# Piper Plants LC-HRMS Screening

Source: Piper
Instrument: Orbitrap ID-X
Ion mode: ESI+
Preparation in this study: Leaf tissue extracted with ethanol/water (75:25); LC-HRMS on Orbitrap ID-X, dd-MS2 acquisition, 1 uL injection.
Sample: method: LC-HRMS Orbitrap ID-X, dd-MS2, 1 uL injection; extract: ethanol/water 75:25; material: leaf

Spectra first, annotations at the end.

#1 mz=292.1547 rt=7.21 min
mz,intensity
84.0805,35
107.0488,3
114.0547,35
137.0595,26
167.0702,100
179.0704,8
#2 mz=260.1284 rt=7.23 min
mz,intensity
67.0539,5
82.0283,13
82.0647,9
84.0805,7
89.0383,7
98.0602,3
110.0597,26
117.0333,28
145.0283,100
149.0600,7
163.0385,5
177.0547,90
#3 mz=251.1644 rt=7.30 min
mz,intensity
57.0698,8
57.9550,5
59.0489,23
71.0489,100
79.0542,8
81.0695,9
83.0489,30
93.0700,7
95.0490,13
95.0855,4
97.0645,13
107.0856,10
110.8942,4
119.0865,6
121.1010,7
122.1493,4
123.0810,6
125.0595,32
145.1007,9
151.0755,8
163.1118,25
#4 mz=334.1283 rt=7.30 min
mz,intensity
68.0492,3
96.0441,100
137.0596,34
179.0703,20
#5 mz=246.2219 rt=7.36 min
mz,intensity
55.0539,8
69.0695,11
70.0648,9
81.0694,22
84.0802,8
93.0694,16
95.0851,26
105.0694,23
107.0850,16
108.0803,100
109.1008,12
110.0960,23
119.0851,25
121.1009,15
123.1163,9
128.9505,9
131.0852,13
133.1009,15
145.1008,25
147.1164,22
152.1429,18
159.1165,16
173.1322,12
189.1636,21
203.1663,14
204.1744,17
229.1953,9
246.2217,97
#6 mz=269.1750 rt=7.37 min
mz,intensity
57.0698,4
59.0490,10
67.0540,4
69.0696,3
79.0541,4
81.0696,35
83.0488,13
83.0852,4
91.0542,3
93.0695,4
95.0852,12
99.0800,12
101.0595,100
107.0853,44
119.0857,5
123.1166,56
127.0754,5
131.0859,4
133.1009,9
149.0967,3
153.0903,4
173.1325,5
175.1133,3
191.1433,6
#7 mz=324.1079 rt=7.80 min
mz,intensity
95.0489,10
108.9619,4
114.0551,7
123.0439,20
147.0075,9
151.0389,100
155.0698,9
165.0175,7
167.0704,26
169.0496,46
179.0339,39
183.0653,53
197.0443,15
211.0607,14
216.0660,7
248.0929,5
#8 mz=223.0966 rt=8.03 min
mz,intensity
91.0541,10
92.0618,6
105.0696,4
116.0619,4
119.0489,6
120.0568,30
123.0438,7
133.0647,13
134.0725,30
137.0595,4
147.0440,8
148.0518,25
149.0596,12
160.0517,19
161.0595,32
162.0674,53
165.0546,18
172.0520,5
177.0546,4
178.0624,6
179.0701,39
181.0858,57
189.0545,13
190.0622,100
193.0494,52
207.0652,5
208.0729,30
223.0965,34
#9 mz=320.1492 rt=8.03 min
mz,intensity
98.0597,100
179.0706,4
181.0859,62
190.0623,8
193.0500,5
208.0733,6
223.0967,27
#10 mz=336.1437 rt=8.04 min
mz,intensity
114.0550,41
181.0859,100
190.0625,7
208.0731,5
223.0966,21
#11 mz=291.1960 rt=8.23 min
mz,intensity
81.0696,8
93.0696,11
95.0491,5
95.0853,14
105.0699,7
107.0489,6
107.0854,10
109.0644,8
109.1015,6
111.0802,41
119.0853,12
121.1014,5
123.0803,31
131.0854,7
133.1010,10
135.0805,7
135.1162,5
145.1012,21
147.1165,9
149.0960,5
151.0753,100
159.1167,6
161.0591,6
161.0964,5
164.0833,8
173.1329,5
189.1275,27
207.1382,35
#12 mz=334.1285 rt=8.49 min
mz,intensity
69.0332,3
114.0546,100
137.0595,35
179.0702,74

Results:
1 (292.1547): Best ion formula, uncertain: C16H22NO4+.
2 (260.1284): Main product ions: 177.0547 C10H9O3+, 145.0283 C9H5O2+, 117.0333 C8H5O+, 110.0597 C6H8NO+. C15H18NO3+; most likely C15H17NO3 as [M+H]+. No structure assigned. Class: Cinnamic acids and derivatives.
3 (251.1644): C15H23O3+; most likely C15H22O3 as [M+H]+. No structure assigned.
4 (334.1283): Composition C17H20NO6+; not identified further.
5 (246.2219): Composition C17H28N+; not identified further.
6 (269.1750): Main product ions: 123.1166 C9H15+, 107.0853 C8H11+, 101.0595 C5H9O2+, 81.0696 C6H9+. Composition C15H25O4+; not identified further.
7 (324.1079): Peaks explained: 183.0653 C9H11O4+, 151.0389 C8H7O3+. Composition C15H18NO7+; not identified further.
8 (223.0966): Composition C12H15O4+; not identified further. Class: Indanes.
9 (320.1492): Main product ions: 223.0967 C12H15O4+, 193.0500 C10H9O4+, 181.0859 C10H13O3+, 98.0597 C5H8NO+. C17H22NO5+; most likely C17H21NO5 as [M+H]+. No structure assigned. Class: Phenol ethers.
Possible structures for C17H21NO5 [M+H]+ (probability): Dihydropiplartine, COc1cc(CCC(=O)N2CCC=CC2=O)cc(OC)c1OC: 22%; COc1cc(CCC(=O)N2C=CC(=O)CC2)cc(OC)c1OC: 8%; none of these: 70%
10 (336.1437): Peaks explained: 181.0859 C10H13O3+, 114.0550 C5H8NO2+. Best ion formula, uncertain: C17H22NO6+.
11 (291.1960): Assigned ions: 207.1382 C13H19O2+, 151.0753 C9H11O2+, 123.0803 C8H11O+, 111.0802 C7H11O+. Composition C18H27O3+; not identified further.
12 (334.1285): Composition C17H20NO6+; not identified further. Class: Phenol esters.
